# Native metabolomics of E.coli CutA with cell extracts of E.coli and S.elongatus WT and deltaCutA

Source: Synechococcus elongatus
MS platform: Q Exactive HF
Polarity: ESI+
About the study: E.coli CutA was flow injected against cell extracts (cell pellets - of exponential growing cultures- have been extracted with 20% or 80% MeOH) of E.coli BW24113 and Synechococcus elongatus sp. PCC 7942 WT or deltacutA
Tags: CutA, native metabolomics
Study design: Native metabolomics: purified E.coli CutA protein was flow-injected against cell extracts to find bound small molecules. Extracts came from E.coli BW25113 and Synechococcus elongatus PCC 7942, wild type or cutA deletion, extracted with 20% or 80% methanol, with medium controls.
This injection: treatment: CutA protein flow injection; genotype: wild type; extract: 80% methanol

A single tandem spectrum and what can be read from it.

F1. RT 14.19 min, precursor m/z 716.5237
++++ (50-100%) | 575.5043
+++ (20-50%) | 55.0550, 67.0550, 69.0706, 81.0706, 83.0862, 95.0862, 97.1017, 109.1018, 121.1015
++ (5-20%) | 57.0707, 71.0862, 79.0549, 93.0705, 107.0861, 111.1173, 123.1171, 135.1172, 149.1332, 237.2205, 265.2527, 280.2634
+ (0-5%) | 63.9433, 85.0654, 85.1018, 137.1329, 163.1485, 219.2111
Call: Level 3: PE 34:2 | C39H74NO8P | [M+H]+.
Annotated peaks: 149.1332 C11H17+; 135.1172 C10H15+; 123.1171 C9H15+; 121.1015 C9H13+; 111.1173 C8H15+; 109.1018 C8H13+; 107.0861 C8H11+; 97.1017 C7H13+; 95.0862 C7H11+; 93.0705 C7H9+; 85.1018 C6H13+; 83.0862 C6H11+; 81.0706 C6H9+; 79.0549 C6H7+; 71.0862 C5H11+; 69.0706 C5H9+; 67.0550 C5H7+; 57.0707 C4H9+; 55.0550 C4H7+
